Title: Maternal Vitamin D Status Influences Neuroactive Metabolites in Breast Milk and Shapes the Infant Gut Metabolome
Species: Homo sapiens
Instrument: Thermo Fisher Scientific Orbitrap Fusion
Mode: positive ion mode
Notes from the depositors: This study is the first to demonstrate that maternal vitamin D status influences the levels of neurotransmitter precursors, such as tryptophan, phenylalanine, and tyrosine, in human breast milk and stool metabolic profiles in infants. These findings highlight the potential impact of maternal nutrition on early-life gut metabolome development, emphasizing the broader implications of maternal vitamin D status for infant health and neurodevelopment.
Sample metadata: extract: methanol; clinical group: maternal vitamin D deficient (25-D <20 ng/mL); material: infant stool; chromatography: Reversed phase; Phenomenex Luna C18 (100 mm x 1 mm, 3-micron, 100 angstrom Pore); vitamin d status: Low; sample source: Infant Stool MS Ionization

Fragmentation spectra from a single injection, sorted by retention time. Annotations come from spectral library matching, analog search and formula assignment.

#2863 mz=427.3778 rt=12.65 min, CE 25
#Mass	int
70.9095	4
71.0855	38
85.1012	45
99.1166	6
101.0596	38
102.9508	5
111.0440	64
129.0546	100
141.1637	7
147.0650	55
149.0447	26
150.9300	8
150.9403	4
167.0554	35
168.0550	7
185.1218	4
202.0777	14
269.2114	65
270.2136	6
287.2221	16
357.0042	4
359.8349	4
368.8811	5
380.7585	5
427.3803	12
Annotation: C26H51O4+; most likely C26H50O4 as [M+H]+. No structure assigned. Likely class: Fatty Acyls. Confidence 0.99.
Structure candidates for C26H50O4 [M+H]+, most likely first: bis(8-methylnonyl) hexanedioate, CC(C)CCCCCCCOC(=O)CCCCC(=O)OCCCCCCCC(C)C 21%; didecyl hexanedioate, CCCCCCCCCCOC(=O)CCCCC(=O)OCCCCCCCCCC 5%; CC(C)CCCC(C)CCOC(=O)CCCCC(=O)OCCC(C)CCCC(C)C (in silico) 4%; bis(5-methyl-2-propan-2-ylhexyl) hexanedioate, CC(C)CCC(COC(=O)CCCCC(=O)OCC(CCC(C)C)C(C)C)C(C)C 4%; bis(2-ethyloctyl) hexanedioate, CCCCCCC(CC)COC(=O)CCCCC(=O)OCC(CC)CCCCCC 4%; not listed 62%
Assigned peaks: 427.3803 = C26H51O4+ precursor; 287.2221 = C16H31O4+; 269.2114 = C16H29O3+; 147.0650 = C6H11O4+; 141.1637 = C10H21+; 129.0546 = C6H9O3+; 111.0440 = C6H7O2+; 101.0596 = C5H9O2+; 99.1166 = C7H15+; 85.1012 = C6H13+; 71.0855 = C5H11+

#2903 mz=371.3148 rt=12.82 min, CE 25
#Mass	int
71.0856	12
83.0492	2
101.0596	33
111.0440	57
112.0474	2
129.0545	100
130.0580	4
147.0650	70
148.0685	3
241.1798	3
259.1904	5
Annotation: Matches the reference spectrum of Di(2-ethylhexyl) adipate. Formula C22H42O4, ion [M+H]+, structure CCCCC(CC)COC(=O)CCCCC(=O)OCC(CC)CCCC.
Assigned peaks: 259.1904 = C14H27O4+ from *OC(=O)CCCCC(=O)OCC(CC)CCCC; 241.1798 = C14H25O3+ from *C(=O)CCCCC(=O)OCC(CC)CCCC; 147.0650 = C6H11O4+; 129.0545 = C6H9O3+; 111.0440 = C6H7O2+; 101.0596 = C5H9O2+; 83.0492 = C5H7O+; 71.0856 = C5H11+

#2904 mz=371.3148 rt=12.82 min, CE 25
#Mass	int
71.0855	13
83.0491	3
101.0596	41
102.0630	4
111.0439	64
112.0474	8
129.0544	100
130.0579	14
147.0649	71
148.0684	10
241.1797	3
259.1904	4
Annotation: Putatively Di(2-ethylhexyl) adipate (C22H42O4, [M+H]+): C(CC)(CCCC)COC(=O)CCCCC(=O)OCC(CC)CCCC.
Assigned peaks: 259.1904 = C14H27O4+ from *OC(=O)CCCCC(=O)OCC(CC)CCCC; 241.1797 = C14H25O3+ from *C(=O)CCCCC(=O)OCC(CC)CCCC; 147.0649 = C6H11O4+; 129.0544 = C6H9O3+; 111.0439 = C6H7O2+; 101.0596 = C5H9O2+; 83.0491 = C5H7O+; 71.0855 = C5H11+

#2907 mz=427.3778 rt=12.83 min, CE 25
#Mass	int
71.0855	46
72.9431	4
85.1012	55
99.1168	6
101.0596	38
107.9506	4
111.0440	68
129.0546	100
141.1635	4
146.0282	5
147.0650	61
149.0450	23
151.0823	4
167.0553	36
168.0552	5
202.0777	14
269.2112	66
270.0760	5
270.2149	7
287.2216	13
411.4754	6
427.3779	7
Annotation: C26H51O4+; most likely C26H50O4 as [M+H]+. No structure assigned. Likely class: Fatty Acyls. Confidence 0.99.
Structure candidates for C26H50O4 [M+H]+, most likely first: bis(8-methylnonyl) hexanedioate, CC(C)CCCCCCCOC(=O)CCCCC(=O)OCCCCCCCC(C)C 21%; didecyl hexanedioate, CCCCCCCCCCOC(=O)CCCCC(=O)OCCCCCCCCCC 5%; CC(C)CCCC(C)CCOC(=O)CCCCC(=O)OCCC(C)CCCC(C)C (in silico) 4%; bis(5-methyl-2-propan-2-ylhexyl) hexanedioate, CC(C)CCC(COC(=O)CCCCC(=O)OCC(CCC(C)C)C(C)C)C(C)C 4%; bis(2-ethyloctyl) hexanedioate, CCCCCCC(CC)COC(=O)CCCCC(=O)OCC(CC)CCCCCC 4%; not listed 62%
Assigned peaks: 427.3779 = C26H51O4+ precursor; 287.2216 = C16H31O4+; 269.2112 = C16H29O3+; 147.0650 = C6H11O4+; 129.0546 = C6H9O3+; 111.0440 = C6H7O2+; 101.0596 = C5H9O2+; 99.1168 = C7H15+; 85.1012 = C6H13+; 71.0855 = C5H11+

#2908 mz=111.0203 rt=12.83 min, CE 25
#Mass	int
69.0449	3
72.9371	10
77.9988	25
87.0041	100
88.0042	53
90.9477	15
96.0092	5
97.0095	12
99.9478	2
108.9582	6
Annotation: Not annotated.

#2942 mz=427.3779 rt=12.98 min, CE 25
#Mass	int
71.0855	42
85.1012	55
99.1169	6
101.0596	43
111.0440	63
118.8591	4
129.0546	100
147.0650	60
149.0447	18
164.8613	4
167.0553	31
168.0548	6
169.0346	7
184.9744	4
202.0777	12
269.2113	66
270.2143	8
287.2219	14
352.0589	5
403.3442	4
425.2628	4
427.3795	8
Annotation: C26H51O4+; most likely C26H50O4 as [M+H]+. No structure assigned. Confidence 0.99.
Structure candidates for C26H50O4 [M+H]+, most likely first: bis(8-methylnonyl) hexanedioate, CC(C)CCCCCCCOC(=O)CCCCC(=O)OCCCCCCCC(C)C 21%; didecyl hexanedioate, CCCCCCCCCCOC(=O)CCCCC(=O)OCCCCCCCCCC 5%; CC(C)CCCC(C)CCOC(=O)CCCCC(=O)OCCC(C)CCCC(C)C (in silico) 4%; bis(5-methyl-2-propan-2-ylhexyl) hexanedioate, CC(C)CCC(COC(=O)CCCCC(=O)OCC(CCC(C)C)C(C)C)C(C)C 4%; bis(2-ethyloctyl) hexanedioate, CCCCCCC(CC)COC(=O)CCCCC(=O)OCC(CC)CCCCCC 4%; not listed 62%
Assigned peaks: 427.3795 = C26H51O4+ precursor; 287.2219 = C16H31O4+; 269.2113 = C16H29O3+; 147.0650 = C6H11O4+; 129.0546 = C6H9O3+; 111.0440 = C6H7O2+; 101.0596 = C5H9O2+; 99.1169 = C7H15+; 85.1012 = C6H13+; 71.0855 = C5H11+

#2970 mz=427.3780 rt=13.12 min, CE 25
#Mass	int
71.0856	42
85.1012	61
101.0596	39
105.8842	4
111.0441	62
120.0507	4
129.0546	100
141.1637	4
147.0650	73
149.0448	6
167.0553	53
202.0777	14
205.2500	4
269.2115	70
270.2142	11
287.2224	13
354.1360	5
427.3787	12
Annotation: C26H51O4+; most likely C26H50O4 as [M+H]+. No structure assigned. Likely class: Fatty Acyls. Confidence 0.99.
Structure candidates for C26H50O4 [M+H]+, most likely first: bis(8-methylnonyl) hexanedioate, CC(C)CCCCCCCOC(=O)CCCCC(=O)OCCCCCCCC(C)C 21%; didecyl hexanedioate, CCCCCCCCCCOC(=O)CCCCC(=O)OCCCCCCCCCC 5%; CC(C)CCCC(C)CCOC(=O)CCCCC(=O)OCCC(C)CCCC(C)C (in silico) 4%; bis(5-methyl-2-propan-2-ylhexyl) hexanedioate, CC(C)CCC(COC(=O)CCCCC(=O)OCC(CCC(C)C)C(C)C)C(C)C 4%; bis(2-ethyloctyl) hexanedioate, CCCCCCC(CC)COC(=O)CCCCC(=O)OCC(CC)CCCCCC 4%; not listed 62%
Assigned peaks: 427.3787 = C26H51O4+ precursor; 287.2224 = C16H31O4+; 269.2115 = C16H29O3+; 147.0650 = C6H11O4+; 141.1637 = C10H21+; 129.0546 = C6H9O3+; 111.0441 = C6H7O2+; 101.0596 = C5H9O2+; 85.1012 = C6H13+; 71.0856 = C5H11+

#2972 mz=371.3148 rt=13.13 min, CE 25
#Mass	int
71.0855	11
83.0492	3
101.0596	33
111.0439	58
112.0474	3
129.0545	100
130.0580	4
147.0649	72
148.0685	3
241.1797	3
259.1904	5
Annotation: [M+H]+ of Di(2-ethylhexyl) adipate (C22H42O4); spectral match. CCCCC(CC)COC(=O)CCCCC(=O)OCC(CC)CCCC.
Assigned peaks: 259.1904 = C14H27O4+ from *OC(=O)CCCCC(=O)OCC(CC)CCCC; 241.1797 = C14H25O3+ from *C(=O)CCCCC(=O)OCC(CC)CCCC; 147.0649 = C6H11O4+; 129.0545 = C6H9O3+; 111.0439 = C6H7O2+; 101.0596 = C5H9O2+; 83.0492 = C5H7O+; 71.0855 = C5H11+

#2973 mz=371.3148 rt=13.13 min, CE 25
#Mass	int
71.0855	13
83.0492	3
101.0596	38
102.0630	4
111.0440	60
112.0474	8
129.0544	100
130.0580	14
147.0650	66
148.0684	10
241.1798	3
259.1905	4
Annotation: Level 2: Di(2-ethylhexyl) adipate | C22H42O4 | [M+H]+ | CCC(CCCC)COC(=O)CCCCC(=O)OCC(CC)CCCC.
Assigned peaks: 259.1905 = C14H27O4+ from *OC(=O)CCCCC(=O)OCC(CC)CCCC; 241.1798 = C14H25O3+ from *C(=O)CCCCC(=O)OCC(CC)CCCC; 147.0650 = C6H11O4+; 129.0544 = C6H9O3+; 111.0440 = C6H7O2+; 101.0596 = C5H9O2+; 83.0492 = C5H7O+; 71.0855 = C5H11+

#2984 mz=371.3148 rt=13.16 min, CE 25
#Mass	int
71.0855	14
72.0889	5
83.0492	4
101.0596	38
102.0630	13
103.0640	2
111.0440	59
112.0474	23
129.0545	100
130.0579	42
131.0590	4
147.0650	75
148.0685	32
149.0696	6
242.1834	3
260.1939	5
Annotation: Tentative: Di(2-ethylhexyl) adipate (C22H42O4, [M+H]+), CCCCC(CC)COC(=O)CCCCC(=O)OCC(CC)CCCC, or a close isomer.
Assigned peaks: 147.0650 = C6H11O4+; 129.0545 = C6H9O3+; 111.0440 = C6H7O2+; 101.0596 = C5H9O2+; 83.0492 = C5H7O+; 71.0855 = C5H11+

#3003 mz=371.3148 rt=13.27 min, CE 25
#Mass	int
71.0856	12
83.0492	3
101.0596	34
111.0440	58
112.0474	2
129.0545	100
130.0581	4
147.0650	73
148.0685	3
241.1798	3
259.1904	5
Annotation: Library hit: Di(2-ethylhexyl) adipate; C22H42O4; [M+H]+; C(CC)(CCCC)COC(=O)CCCCC(=O)OCC(CC)CCCC. No standard was run, so an isomer is possible.
Assigned peaks: 259.1904 = C14H27O4+ from *OC(=O)CCCCC(=O)OCC(CC)CCCC; 241.1798 = C14H25O3+ from *C(=O)CCCCC(=O)OCC(CC)CCCC; 147.0650 = C6H11O4+; 129.0545 = C6H9O3+; 111.0440 = C6H7O2+; 101.0596 = C5H9O2+; 83.0492 = C5H7O+; 71.0856 = C5H11+

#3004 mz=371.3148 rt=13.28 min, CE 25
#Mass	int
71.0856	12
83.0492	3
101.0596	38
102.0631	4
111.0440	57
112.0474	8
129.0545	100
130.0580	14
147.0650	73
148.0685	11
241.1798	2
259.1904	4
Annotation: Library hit: Di(2-ethylhexyl) adipate; C22H42O4; [M+H]+; CCCCC(CC)COC(=O)CCCCC(=O)OCC(CC)CCCC.
Assigned peaks: 259.1904 = C14H27O4+ from *OC(=O)CCCCC(=O)OCC(CC)CCCC; 241.1798 = C14H25O3+ from *C(=O)CCCCC(=O)OCC(CC)CCCC; 147.0650 = C6H11O4+; 129.0545 = C6H9O3+; 111.0440 = C6H7O2+; 101.0596 = C5H9O2+; 83.0492 = C5H7O+; 71.0856 = C5H11+

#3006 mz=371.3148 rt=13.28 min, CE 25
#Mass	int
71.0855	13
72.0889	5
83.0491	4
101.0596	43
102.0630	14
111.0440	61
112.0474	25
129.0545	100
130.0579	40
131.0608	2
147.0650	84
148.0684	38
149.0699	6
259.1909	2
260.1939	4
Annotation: Tentative: Di(2-ethylhexyl) adipate (C22H42O4, [M+H]+), CCCCC(CC)COC(=O)CCCCC(=O)OCC(CC)CCCC, or a close isomer.
Assigned peaks: 259.1909 = C14H27O4+; 147.0650 = C6H11O4+; 129.0545 = C6H9O3+; 111.0440 = C6H7O2+; 101.0596 = C5H9O2+; 83.0491 = C5H7O+; 71.0855 = C5H11+

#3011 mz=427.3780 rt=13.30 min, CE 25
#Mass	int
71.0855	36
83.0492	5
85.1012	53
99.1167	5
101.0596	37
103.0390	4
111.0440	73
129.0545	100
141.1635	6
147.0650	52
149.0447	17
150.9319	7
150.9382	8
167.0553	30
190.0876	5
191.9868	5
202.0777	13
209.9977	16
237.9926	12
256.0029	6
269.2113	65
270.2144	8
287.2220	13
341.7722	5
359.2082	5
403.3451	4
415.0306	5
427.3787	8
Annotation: C26H51O4+; most likely C26H50O4 as [M+H]+. No structure assigned. Confidence 0.98.
Structure candidates for C26H50O4 [M+H]+, most likely first: bis(8-methylnonyl) hexanedioate, CC(C)CCCCCCCOC(=O)CCCCC(=O)OCCCCCCCC(C)C 21%; didecyl hexanedioate, CCCCCCCCCCOC(=O)CCCCC(=O)OCCCCCCCCCC 5%; CC(C)CCCC(C)CCOC(=O)CCCCC(=O)OCCC(C)CCCC(C)C (in silico) 4%; bis(5-methyl-2-propan-2-ylhexyl) hexanedioate, CC(C)CCC(COC(=O)CCCCC(=O)OCC(CCC(C)C)C(C)C)C(C)C 4%; bis(2-ethyloctyl) hexanedioate, CCCCCCC(CC)COC(=O)CCCCC(=O)OCC(CC)CCCCCC 4%; not listed 62%
Assigned peaks: 427.3787 = C26H51O4+ precursor; 287.2220 = C16H31O4+; 269.2113 = C16H29O3+; 147.0650 = C6H11O4+; 141.1635 = C10H21+; 129.0545 = C6H9O3+; 111.0440 = C6H7O2+; 101.0596 = C5H9O2+; 99.1167 = C7H15+; 85.1012 = C6H13+; 83.0492 = C5H7O+; 71.0855 = C5H11+

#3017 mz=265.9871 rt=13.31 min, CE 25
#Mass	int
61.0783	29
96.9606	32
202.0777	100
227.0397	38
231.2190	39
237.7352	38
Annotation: No confident match or formula.

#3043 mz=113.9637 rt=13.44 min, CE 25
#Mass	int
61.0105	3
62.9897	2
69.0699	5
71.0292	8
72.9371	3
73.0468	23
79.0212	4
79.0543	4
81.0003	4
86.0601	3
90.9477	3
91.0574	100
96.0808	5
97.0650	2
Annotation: No confident match or formula.

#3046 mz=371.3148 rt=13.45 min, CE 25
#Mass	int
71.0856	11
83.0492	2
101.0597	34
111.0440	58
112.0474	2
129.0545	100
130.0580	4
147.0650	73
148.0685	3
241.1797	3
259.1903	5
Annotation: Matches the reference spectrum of Di(2-ethylhexyl) adipate. Formula C22H42O4, ion [M+H]+, structure CCCCC(CC)COC(=O)CCCCC(=O)OCC(CC)CCCC.
Assigned peaks: 259.1903 = C14H27O4+ from *OC(=O)CCCCC(=O)OCC(CC)CCCC; 241.1797 = C14H25O3+ from *C(=O)CCCCC(=O)OCC(CC)CCCC; 147.0650 = C6H11O4+; 129.0545 = C6H9O3+; 111.0440 = C6H7O2+; 101.0597 = C5H9O2+; 83.0492 = C5H7O+; 71.0856 = C5H11+

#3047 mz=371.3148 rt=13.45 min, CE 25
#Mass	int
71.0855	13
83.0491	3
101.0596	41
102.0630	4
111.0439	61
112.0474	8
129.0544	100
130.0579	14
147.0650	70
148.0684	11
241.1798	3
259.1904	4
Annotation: Di(2-ethylhexyl) adipate, C22H42O4, [M+H]+, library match (level 2). SMILES C(C)C(CCCC)COC(=O)CCCCC(=O)OCC(CC)CCCC.
Assigned peaks: 259.1904 = C14H27O4+ from *OC(=O)CCCCC(=O)OCC(CC)CCCC; 241.1798 = C14H25O3+ from *C(=O)CCCCC(=O)OCC(CC)CCCC; 147.0650 = C6H11O4+; 129.0544 = C6H9O3+; 111.0439 = C6H7O2+; 101.0596 = C5H9O2+; 83.0491 = C5H7O+; 71.0855 = C5H11+

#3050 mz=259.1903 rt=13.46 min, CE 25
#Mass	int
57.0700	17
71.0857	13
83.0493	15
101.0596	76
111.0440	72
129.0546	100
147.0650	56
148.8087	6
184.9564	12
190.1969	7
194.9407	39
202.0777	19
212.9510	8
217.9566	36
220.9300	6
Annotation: C14H27O4+; most likely C14H26O4 as [M+H]+. No structure assigned. Confidence 0.99.
Structure candidates for C14H26O4 [M+H]+, most likely first: Mono(2-ethylhexyl) adipate, CCCCC(CC)COC(=O)CCCCC(=O)O 12%; Diisobutyl adipate, CC(C)COC(=O)CCCCC(=O)OCC(C)C 6%; dibutyladipate, CCCCOC(=O)CCCCC(=O)OCCCC 4%; not listed 78%
Assigned peaks: 147.0650 = C6H11O4+; 129.0546 = C6H9O3+; 111.0440 = C6H7O2+; 101.0596 = C5H9O2+; 83.0493 = C5H7O+; 71.0857 = C5H11+; 57.0700 = C4H9+

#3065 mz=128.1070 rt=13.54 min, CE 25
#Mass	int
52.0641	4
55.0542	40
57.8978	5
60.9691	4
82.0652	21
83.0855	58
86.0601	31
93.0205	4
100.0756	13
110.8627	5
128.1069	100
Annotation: The ion is C7H14NO+. Confidence 1.00.
Structure candidates for C7H13NO [M+H]+, most likely first: N-Cyclohexylformamide, O=CNC1CCCCC1 41%; not listed 59%
Assigned peaks: 128.1069 = C7H14NO+ precursor; 100.0756 = C5H10NO+; 86.0601 = C4H8NO+; 83.0855 = C6H11+; 82.0652 = C5H8N+; 55.0542 = C4H7+

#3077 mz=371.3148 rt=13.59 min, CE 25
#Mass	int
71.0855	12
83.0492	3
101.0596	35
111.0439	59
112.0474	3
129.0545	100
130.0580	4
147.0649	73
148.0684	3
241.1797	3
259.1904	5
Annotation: C22H42O4, seen as [M+H]+. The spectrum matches Di(2-ethylhexyl) adipate, CCCCC(CC)COC(=O)CCCCC(=O)OCC(CC)CCCC (MSI level 2).
Assigned peaks: 259.1904 = C14H27O4+ from *OC(=O)CCCCC(=O)OCC(CC)CCCC; 241.1797 = C14H25O3+ from *C(=O)CCCCC(=O)OCC(CC)CCCC; 147.0649 = C6H11O4+; 129.0545 = C6H9O3+; 111.0439 = C6H7O2+; 101.0596 = C5H9O2+; 83.0492 = C5H7O+; 71.0855 = C5H11+

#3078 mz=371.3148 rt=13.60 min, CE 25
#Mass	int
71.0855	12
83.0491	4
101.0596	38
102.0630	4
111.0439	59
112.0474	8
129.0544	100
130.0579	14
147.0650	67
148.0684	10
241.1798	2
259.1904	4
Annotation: C22H42O4, seen as [M+H]+. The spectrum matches Di(2-ethylhexyl) adipate, CCCCC(CC)COC(=O)CCCCC(=O)OCC(CC)CCCC (MSI level 2).
Assigned peaks: 259.1904 = C14H27O4+ from *OC(=O)CCCCC(=O)OCC(CC)CCCC; 241.1798 = C14H25O3+ from *C(=O)CCCCC(=O)OCC(CC)CCCC; 147.0650 = C6H11O4+; 129.0544 = C6H9O3+; 111.0439 = C6H7O2+; 101.0596 = C5H9O2+; 83.0491 = C5H7O+; 71.0855 = C5H11+
